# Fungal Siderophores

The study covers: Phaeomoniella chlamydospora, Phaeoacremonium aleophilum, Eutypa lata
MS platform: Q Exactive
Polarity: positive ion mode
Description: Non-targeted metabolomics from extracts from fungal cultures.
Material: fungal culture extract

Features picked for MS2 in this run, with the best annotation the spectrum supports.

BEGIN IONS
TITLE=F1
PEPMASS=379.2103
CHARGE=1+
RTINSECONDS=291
93.0695 220 C7H9+
95.0851 212 C7H11+
107.0850 146 C8H11+
121.1006 368 C9H13+
135.1161 154 C10H15+
139.0383 245 C7H7O3+
163.1110 169 C11H15O+
167.0695 154 C9H11O3+
179.0694 731 C10H11O3+
181.0850 432 C10H13O3+
207.0642 224 C11H11O4+
223.0955 566 C12H15O4+
361.1995 633 C21H29O5+ (loss of H2O)
379.2092 999 C21H31O6+ (precursor)
END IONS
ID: The ion is C21H31O6+.

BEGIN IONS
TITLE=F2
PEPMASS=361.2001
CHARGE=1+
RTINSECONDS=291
81.0698 85 C6H9+
93.0696 147 C7H9+
95.0852 140 C7H11+
121.1007 286 C9H13+
135.1163 86 C10H15+
139.0385 206 C7H7O3+
163.1112 128 C11H15O+
167.0697 75 C9H11O3+
179.0697 308 C10H11O3+
181.0853 180 C10H13O3+
207.0645 205 C11H11O4+
223.0958 396 C12H15O4+
343.1894 179 C21H27O4+ (loss of H2O)
361.1995 999 C21H29O5+ (precursor)
END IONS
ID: The ion is C21H29O5+. Co-elutes with F1, which gives this ion as a fragment: possibly formed in the source.

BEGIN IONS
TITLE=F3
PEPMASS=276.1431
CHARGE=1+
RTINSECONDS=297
69.0337 999 C4H5O+
87.0440 80 C4H7O2+
155.0699 387 C8H11O3+
173.0804 80 C8H13O4+
259.1172 216 C12H19O6+ (loss of NH3)
END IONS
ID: The ion is C12H22NO6+.

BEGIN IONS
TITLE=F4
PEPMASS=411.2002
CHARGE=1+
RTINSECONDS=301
107.0852 179 C8H11+
139.0385 183 C7H7O3+
149.0956 118 C10H13O+
167.0698 86 C9H11O3+
179.0698 511 C10H11O3+
181.0855 181 C10H13O3+
207.0646 212 C11H11O4+
223.0960 318 C12H15O4+
333.1685 122 C19H25O5+ (loss of C2H6O3)
349.2002 205 C20H29O5+ (loss of CH2O3)
357.1687 427 C21H25O5+ (loss of 3 H2O)
375.1789 361 C21H27O6+ (loss of 2 H2O)
393.1900 369 C21H29O7+ (loss of H2O)
411.2002 999 C21H31O8+ (precursor)
END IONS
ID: Likely formula C21H30O8 ([M+H]+, ion C21H31O8+).

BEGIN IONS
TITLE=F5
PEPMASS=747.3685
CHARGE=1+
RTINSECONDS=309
70.0653 999 C4H8N+
86.0964 265 C5H12N+
116.0704 111 C5H10NO2+
136.0755 87 C8H10NO+
233.1279 647 C13H17N2O2+
261.1228 258 C14H17N2O3+
376.1858 302 C19H26N3O5+
632.3060 116 C34H42N5O7+
END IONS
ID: Likely formula C39H50N6O9 ([M+H]+, ion C39H51N6O9+). Likely class: Polypeptides.
Ranked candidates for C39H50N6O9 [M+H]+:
CC(C)CC(NC(=O)C(Cc1ccccc1)NC(=O)C1CCC(=O)N1)C(=O)N1CCCC1C(=O)NC(Cc1ccc(O)cc1)C(=O)N1CCCC1C(=O)O (in silico): 0.10
not listed: 0.90

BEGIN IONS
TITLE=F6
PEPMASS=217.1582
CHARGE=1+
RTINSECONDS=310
57.0701 58 C4H9+
59.0494 79 C3H7O+
85.0646 42 C5H9O+
91.0539 31 C7H7+
117.0694 43 C9H9+
131.0850 36 C10H11+ (loss of C5H10O)
133.1006 34 C10H13+ (loss of C5H8O)
157.1006 52 C12H13+ (loss of C3H8O)
159.1163 103 C12H15+ (loss of C3H6O)
173.1319 68 C13H17+ (loss of C2H4O)
175.1111 108 C12H15O+ (loss of C3H6)
199.1473 42 C15H19+ (loss of H2O)
202.1344 130 C14H18O+•
217.1580 999 C15H21O+ (precursor)
END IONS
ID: The ion is C15H21O+.

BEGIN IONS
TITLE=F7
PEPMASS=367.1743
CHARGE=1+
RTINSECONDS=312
81.0698 105 C6H9+
123.0801 273 C8H11O+
139.0386 281 C7H7O3+
151.0751 363 C9H11O2+
179.0699 808 C10H11O3+
181.0856 136 C10H13O3+
207.0648 404 C11H11O4+
223.0960 141 C12H15O4+
225.0753 299 C11H13O5+
303.1582 135 C18H23O4+ (loss of CH2O2 + H2O)
313.1425 268 C19H21O4+ (loss of 3 H2O)
331.1531 920 C19H23O5+ (loss of 2 H2O)
349.1639 999 C19H25O6+ (loss of H2O)
367.1734 365 C19H27O7+ (precursor)
END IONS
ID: Likely formula C19H26O7 ([M+H]+, ion C19H27O7+).

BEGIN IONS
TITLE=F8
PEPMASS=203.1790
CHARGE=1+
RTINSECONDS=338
69.0700 29 C5H9+
81.0698 130 C6H9+
95.0852 143 C7H11+
105.0695 100 C8H9+ (loss of C7H14)
107.0852 70 C8H11+ (loss of C7H12)
109.1008 107 C8H13+ (loss of C7H10)
119.0852 127 C9H11+ (loss of C6H12)
121.1008 66 C9H13+ (loss of C6H10)
123.1164 29 C9H15+ (loss of C6H8)
133.1007 170 C10H13+ (loss of C5H10)
147.1163 311 C11H15+ (loss of C4H8)
161.1320 114 C12H17+ (loss of C3H6)
175.1476 47 C13H19+ (loss of C2H4)
203.1788 999 C15H23+ (precursor)
END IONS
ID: The ion is C15H23+.

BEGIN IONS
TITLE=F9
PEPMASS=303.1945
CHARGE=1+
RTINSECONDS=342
107.0852 51 C8H11+
133.1008 55 C10H13+
143.0852 55 C11H11+
145.1008 60 C11H13+
169.1009 59 C13H13+
171.1165 90 C13H15+
184.1244 53 C14H16+•
185.1321 109 C14H17+
191.1062 103 C12H15O2+
199.1475 61 C15H19+
225.1633 77 C17H21+ (loss of C2H6O3)
267.1735 66 C19H23O+ (loss of 2 H2O)
285.1842 475 C19H25O2+ (loss of H2O)
303.1947 999 C19H27O3+ (precursor)
END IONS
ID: The ion is C19H27O3+.
Ranked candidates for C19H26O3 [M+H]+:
formestane, CC12CCC3C(CCC4=C(O)C(=O)CCC43C)C1CCC2=O: 0.20
not listed: 0.80

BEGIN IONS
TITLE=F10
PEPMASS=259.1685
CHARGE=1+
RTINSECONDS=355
143.0852 51 C11H11+
145.1008 49 C11H13+
149.0957 48 C10H13O+
157.1008 83 C12H13+
159.1165 58 C12H15+
161.0957 101 C11H13O+ (loss of C6H10O)
171.1163 54 C13H15+ (loss of C4H8O2)
175.1113 47 C12H15O+ (loss of C5H8O)
199.1111 43 C14H15O+ (loss of C3H8O)
199.1475 199 C15H19+ (loss of C2H4O2)
213.1632 79 C16H21+ (loss of CH2O2)
217.1583 78 C15H21O+ (loss of C2H2O)
241.1580 197 C17H21O+ (loss of H2O)
259.1685 999 C17H23O2+ (precursor)
END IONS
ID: The ion is C17H23O2+.

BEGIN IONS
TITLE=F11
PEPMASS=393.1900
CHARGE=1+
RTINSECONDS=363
107.0852 433 C8H11+
131.0851 131 C10H11+
139.0385 549 C7H7O3+
149.0957 238 C10H13O+
151.0750 134 C9H11O2+
167.0699 153 C9H11O3+
179.0698 911 C10H11O3+
181.0854 200 C10H13O3+
207.0647 405 C11H11O4+
223.0959 315 C12H15O4+
329.1736 223 C20H25O4+ (loss of CH2O2 + H2O)
357.1688 999 C21H25O5+ (loss of 2 H2O)
375.1792 753 C21H27O6+ (loss of H2O)
393.1892 572 C21H29O7+ (precursor)
END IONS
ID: Likely formula C21H28O7 ([M+H]+, ion C21H29O7+).

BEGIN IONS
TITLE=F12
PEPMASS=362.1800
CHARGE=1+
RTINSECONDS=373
69.0337 999 C4H5O+
87.0439 49 C4H7O2+
155.0699 362 C8H11O3+
194.1383 44 C8H20NO4+
241.1067 62 C12H17O5+
259.1161 104 C12H19O6+
293.1410 44
309.1357 44
321.1362 299
339.1472 231
345.1537 285 C16H25O8+ (loss of NH3)
END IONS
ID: Likely formula C16H24O8 ([M+NH4]+, ion C16H28NO8+).
Ranked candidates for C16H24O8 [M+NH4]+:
CC1CC(=O)OC(C)CC(=O)OC(C)CC(=O)OC(C)CC(=O)O1: 0.48
CC=CC(=O)OC(C)CC(=O)OC(C)CC(=O)OC(C)CC(=O)O (in silico): 0.03
not listed: 0.49

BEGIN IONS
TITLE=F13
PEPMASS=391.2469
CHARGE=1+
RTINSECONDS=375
81.0698 187 C6H9+
109.1009 191 C8H13+
119.0852 205 C9H11+
127.1113 250 C8H15O+
145.1008 195 C11H13+
147.1164 168 C11H15+
157.1008 163 C12H13+
159.1165 347 C12H15+
161.1321 181 C12H17+
187.1476 240 C14H19+
213.1632 242 C16H21+
215.1789 208 C16H23+
269.2255 429 C20H29+
391.2470 999 C23H35O5+ (precursor)
END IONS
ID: The ion is C23H35O5+. Likely class: Prenol lipids.

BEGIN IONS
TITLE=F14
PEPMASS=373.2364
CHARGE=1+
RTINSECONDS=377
81.0699 145 C6H9+
95.0854 107 C7H11+
105.0696 116 C8H9+
107.0853 110 C8H11+
109.1010 174 C8H13+
119.0853 179 C9H11+
145.1009 153 C11H13+
147.1165 139 C11H15+
157.1009 151 C12H13+
159.1166 189 C12H15+
201.1633 178 C15H21+
213.1632 225 C16H21+
269.2255 720 C20H29+
373.2373 999 C23H33O4+ (precursor)
END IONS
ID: The ion is C23H33O4+. Likely class: Prenol lipids.

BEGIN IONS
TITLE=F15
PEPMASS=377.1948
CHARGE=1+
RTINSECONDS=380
69.0336 194 C4H5O+
81.0335 77 C5H5O+
109.1008 83 C8H13+
137.0957 999 C9H13O+
139.0385 189 C7H7O3+
167.0699 80 C9H11O3+
179.0698 331 C10H11O3+
181.0853 107 C10H13O3+
207.0648 285 C11H11O4+
223.0960 169 C12H15O4+
289.1422 235 C17H21O4+ (loss of C4H8O2)
341.1741 86 C21H25O4+ (loss of 2 H2O)
359.1844 436 C21H27O5+ (loss of H2O)
377.1949 577 C21H29O6+ (precursor)
END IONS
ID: The ion is C21H29O6+.

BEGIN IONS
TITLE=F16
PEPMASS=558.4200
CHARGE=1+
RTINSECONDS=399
57.0339 63 C3H5O+
59.0495 999 C3H7O+
117.0908 328 C6H13O2+
175.1325 114 C9H19O3+
233.1740 51 C12H25O4+
541.3933 128 C27H57O10+ (loss of NH3)
558.4206 203 C27H60NO10+ (precursor)
END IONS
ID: Best structure, with high confidence: PPG (9), CC(O)COC(C)COC(C)COC(C)COC(C)COC(C)COC(C)COC(C)COC(C)CO (C27H56O10, [M+NH4]+).
Ranked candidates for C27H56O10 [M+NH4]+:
PPG (9), CC(O)COC(C)COC(C)COC(C)COC(C)COC(C)COC(C)COC(C)COC(C)CO: 0.96
not listed: 0.04

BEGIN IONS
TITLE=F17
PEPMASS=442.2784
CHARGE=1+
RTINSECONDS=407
81.0701 146 C6H9+
89.0598 447 C4H9O2+
95.0857 196 C7H11+
107.0854 166 C8H11+
109.1012 139 C8H13+
119.0856 192 C9H11+
123.1175 175 C9H15+
133.0859 210 C6H13O3+
145.1008 129 C11H13+
147.1165 128 C11H15+
303.2309 999 C20H31O2+
389.2324 159 C23H33O5+ (loss of 2 H2O + NH3)
401.1931 224
407.2436 570
END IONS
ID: Likely formula C23H36O7 ([M+NH4]+, ion C23H40NO7+).

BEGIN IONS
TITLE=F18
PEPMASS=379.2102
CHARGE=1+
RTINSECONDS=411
81.0700 103 C6H9+
93.0698 90 C7H9+
95.0853 78 C7H11+
139.0387 263 C7H7O3+
167.0699 198 C9H11O3+
179.0701 222 C10H11O3+
183.0650 313 C9H11O4+
195.0648 78 C10H11O4+
207.0648 215 C11H11O4+
223.0956 107 C12H15O4+
261.1112 77 C15H17O4+
343.1902 104 C21H27O4+ (loss of 2 H2O)
361.2001 481 C21H29O5+ (loss of H2O)
379.2103 999 C21H31O6+ (precursor)
END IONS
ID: The ion is C21H31O6+.

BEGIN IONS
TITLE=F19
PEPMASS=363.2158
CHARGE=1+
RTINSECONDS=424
81.0698 340 C6H9+
83.0490 81 C5H7O+
95.0853 103 C7H11+
123.0801 142 C8H11O+
123.1164 235 C9H15+
139.0385 280 C7H7O3+
147.1164 116 C11H15+
151.0750 147 C9H11O2+
167.0699 155 C9H11O3+
179.0698 999 C10H11O3+
181.0854 237 C10H13O3+
223.0960 769 C12H15O4+
345.2052 532 C21H29O4+ (loss of H2O)
363.2157 889 C21H31O5+ (precursor)
END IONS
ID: The ion is C21H31O5+.

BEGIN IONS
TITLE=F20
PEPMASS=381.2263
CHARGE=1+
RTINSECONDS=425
81.0698 289 C6H9+
123.0799 154 C8H11O+
123.1167 220 C9H15+
139.0387 495 C7H7O3+
147.1160 151 C11H15+
151.0753 155 C9H11O2+
167.0699 192 C9H11O3+
179.0699 999 C10H11O3+
181.0855 307 C10H13O3+
223.0961 903 C12H15O4+
317.1422 390
340.1573 172
345.2056 769 C21H29O4+ (loss of 2 H2O)
363.2166 831 C21H31O5+ (loss of H2O)
END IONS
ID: The ion is C21H33O6+.

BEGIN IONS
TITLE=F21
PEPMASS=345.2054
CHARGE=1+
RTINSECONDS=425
81.0698 221 C6H9+
83.0490 82 C5H7O+
95.0853 75 C7H11+
123.1165 126 C9H15+
139.0386 296 C7H7O3+
147.1165 146 C11H15+
167.0698 97 C9H11O3+
173.1321 86 C13H17+
179.0699 324 C10H11O3+
180.0776 60 C10H12O3+•
181.0855 171 C10H13O3+
223.0961 188 C12H15O4+
327.1945 128 C21H27O3+ (loss of H2O)
345.2049 999 C21H29O4+ (precursor)
END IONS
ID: The ion is C21H29O4+. Co-elutes with F19, which gives this ion as a fragment: possibly formed in the source.

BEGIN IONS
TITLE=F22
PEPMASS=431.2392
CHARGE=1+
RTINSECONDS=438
126.9998 176 C3H4NaO4+
142.9383 15
309.2179 17 C20H30NaO+
327.2285 154 C20H32NaO2+
345.2393 21 C20H34NaO3+ (loss of C3H2O3)
369.2397 28 C22H34NaO3+ (loss of CH2O3)
387.2493 18 C22H36NaO4+ (loss of CO2)
413.2294 27 C23H34NaO5+ (loss of H2O)
431.2391 999 C23H36NaO6+ (precursor)
END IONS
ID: Likely formula C23H36O6 ([M+Na]+, ion C23H36NaO6+). Likely class: Prenol lipids.
Ranked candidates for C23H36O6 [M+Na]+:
CC1CCC2(C)C(COC(=O)CC(=O)O)=CCCC2C1(C)CCC1COC(O)C1: 0.10
CC(=CCOC(=O)CC(=O)O)CCC1C(C)=CCC2C(C)(C)C(O)C(O)CC12C (in silico): 0.03
not listed: 0.87

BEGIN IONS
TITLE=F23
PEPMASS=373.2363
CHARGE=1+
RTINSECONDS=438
81.0698 246 C6H9+
95.0853 277 C7H11+
105.0698 219 C8H9+
107.0852 262 C8H11+
109.1010 208 C8H13+
119.0853 377 C9H11+
121.1008 248 C9H13+
133.1009 187 C10H13+
145.1007 328 C11H13+
147.1162 231 C11H15+
159.1169 293 C12H15+
213.1631 199 C16H21+
269.2253 588 C20H29+
373.2382 999 C23H33O4+ (precursor)
END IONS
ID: The ion is C23H33O4+.

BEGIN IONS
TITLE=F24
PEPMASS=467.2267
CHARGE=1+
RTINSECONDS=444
81.0699 500 C6H9+
83.0492 188 C5H7O+
95.0853 260 C7H11+
107.0855 185 C8H11+
139.0387 599 C7H7O3+
147.1164 185 C11H15+
163.1480 158 C12H19+
169.0492 153 C8H9O4+
179.0699 262 C10H11O3+
181.0858 304 C10H13O3+
183.0645 208 C9H11O4+
223.0961 276 C12H15O4+
327.1952 272 C21H27O3+
345.2054 999 C21H29O4+
END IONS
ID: Likely formula C24H34O9 ([M+H]+, ion C24H35O9+).

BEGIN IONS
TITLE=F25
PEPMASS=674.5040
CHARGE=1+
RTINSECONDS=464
57.0339 84 C3H5O+
59.0495 999 C3H7O+
89.0596 69 C4H9O2+
115.0752 44 C6H11O2+
117.0907 369 C6H13O2+
175.1325 122 C9H19O3+
674.5052 104 C33H72NO12+ (precursor)
END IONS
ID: Best structure, with high confidence: PPG (11), CC(O)COC(C)COC(C)COC(C)COC(C)COC(C)COC(C)COC(C)COC(C)COC(C)COC(C)CO (C33H68O12, [M+NH4]+).
Ranked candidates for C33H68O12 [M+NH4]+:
PPG (11), CC(O)COC(C)COC(C)COC(C)COC(C)COC(C)COC(C)COC(C)COC(C)COC(C)COC(C)CO: 0.94
not listed: 0.06

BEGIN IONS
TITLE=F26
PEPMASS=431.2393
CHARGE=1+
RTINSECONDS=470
126.9998 321 C3H4NaO4+
327.2284 185 C20H32NaO2+
345.2392 24 C20H34NaO3+ (loss of C3H2O3)
369.2392 36 C22H34NaO3+ (loss of CH2O3)
387.2494 15 C22H36NaO4+ (loss of CO2)
431.2392 999 C23H36NaO6+ (precursor)
END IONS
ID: Likely formula C23H36O6 ([M+Na]+, ion C23H36NaO6+). Likely class: Prenol lipids.
Ranked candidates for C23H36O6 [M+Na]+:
CC1CCC2(C)C(COC(=O)CC(=O)O)=CCCC2C1(C)CCC1COC(O)C1: 0.10
CC(=CCOC(=O)CC(=O)O)CCC1C(C)=CCC2C(C)(C)C(O)C(O)CC12C (in silico): 0.03
not listed: 0.87

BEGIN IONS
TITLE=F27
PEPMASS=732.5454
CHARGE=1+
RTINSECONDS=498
57.0339 67 C3H5O+
59.0495 999 C3H7O+
115.0752 46 C6H11O2+
117.0908 349 C6H13O2+
175.1325 101 C9H19O3+
233.1741 40 C12H25O4+
732.5466 64 C36H78NO13+ (precursor)
END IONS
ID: Best structure, with high confidence: PPG (12), CC(O)COC(C)COC(C)COC(C)COC(C)COC(C)COC(C)COC(C)COC(C)COC(C)COC(C)COC(C)CO (C36H74O13, [M+NH4]+). Likely class: Organooxygen compounds.
Ranked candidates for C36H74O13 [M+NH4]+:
PPG (12), CC(O)COC(C)COC(C)COC(C)COC(C)COC(C)COC(C)COC(C)COC(C)COC(C)COC(C)COC(C)CO: 0.95
not listed: 0.05

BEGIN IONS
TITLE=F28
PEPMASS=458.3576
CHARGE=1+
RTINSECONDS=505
70.0653 272 C4H8N+
115.0863 851 C5H11N2O+
116.0704 286 C5H10NO2+
127.0863 55 C6H11N2O+
133.0968 252 C5H13N2O2+
172.1076 125 C7H14N3O2+
190.1174 36 C7H16N3O3+
458.3578 999 C24H48N3O5+ (precursor)
END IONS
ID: Likely formula C24H47N3O5 ([M+H]+, ion C24H48N3O5+). Likely class: Carboxylic acids and derivatives.
Ranked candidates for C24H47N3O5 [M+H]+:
CCCCCCCCCCCCCCC(O)CC(=O)NCC(=O)NC(CCCN)C(=O)O (in silico): 0.22
not listed: 0.78

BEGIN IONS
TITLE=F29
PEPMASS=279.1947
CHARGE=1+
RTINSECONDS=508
85.0283 118 C4H5O2+
93.0697 60 C7H9+
109.1010 157 C8H13+
111.0801 199 C7H11O+
113.0957 61 C7H13O+
121.1010 132 C9H13+
123.1166 81 C9H15+
135.1164 128 C10H15+
151.1115 62 C10H15O+
153.0907 131 C9H13O2+
189.1272 85 C13H17O+ (loss of C4H10O2)
203.1429 59 C14H19O+ (loss of C3H8O2)
261.1845 120 C17H25O2+ (loss of H2O)
279.1945 999 C17H27O3+ (precursor)
END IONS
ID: The ion is C17H27O3+.

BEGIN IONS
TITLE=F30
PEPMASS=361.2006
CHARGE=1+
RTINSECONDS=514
81.0699 251 C6H9+
123.1166 309 C9H15+
133.1009 74 C10H13+
135.0438 77 C8H7O2+
155.0701 88 C8H11O3+
167.0700 999 C9H11O3+
171.1167 125 C13H15+
189.1271 297 C13H17O+
195.0648 499 C10H11O4+
207.1376 109 C13H19O2+
239.0909 449 C12H15O5+
325.1788 123 C21H25O3+ (loss of 2 H2O)
343.1900 585 C21H27O4+ (loss of H2O)
361.1999 824 C21H29O5+ (precursor)
END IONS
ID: The ion is C21H29O5+.

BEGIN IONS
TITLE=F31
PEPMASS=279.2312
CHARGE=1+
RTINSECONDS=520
57.0703 134 C4H9+
67.0545 200 C5H7+
81.0699 283 C6H9+
85.1012 119 C6H13+
95.0854 309 C7H11+
109.1010 211 C8H13+
113.0958 142 C7H13O+
121.1010 84 C9H13+
123.1165 117 C9H15+
127.1116 80 C8H15O+
133.1008 93 C10H13+
135.1165 120 C10H15+
261.2212 105 C18H29O+ (loss of H2O)
279.2309 999 C18H31O2+ (precursor)
END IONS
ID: The ion is C18H31O2+.

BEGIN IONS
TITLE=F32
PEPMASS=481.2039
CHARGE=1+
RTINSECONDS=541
195.0623 103 C8H10F3O2+
223.0941 103 C10H14F3O2+
281.0991 201 C12H16F3O4+
309.1298 184
367.1361 48
395.1664 114 C22H21F2N4O+ (loss of CH7FO3)
481.2035 999 C23H28F3N4O4+ (precursor)
END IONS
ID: Formula only (level 4): C23H27F3N4O4, [M+H]+.

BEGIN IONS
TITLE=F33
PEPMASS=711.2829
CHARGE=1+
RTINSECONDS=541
59.0496 43 C3H7O+
87.0443 58 C4H7O2+
89.0600 54 C4H9O2+
133.0856 50 C6H13O3+
195.0624 711 C8H12NaO4+
281.0675 52
281.0987 999 C12H18NaO6+
367.1358 591 C16H24NaO8+
453.1710 297 C20H30NaO10+
539.2090 119 C24H36NaO12+
711.2847 643 C32H48NaO16+ (precursor)
END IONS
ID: The ion is C32H48NaO16+.
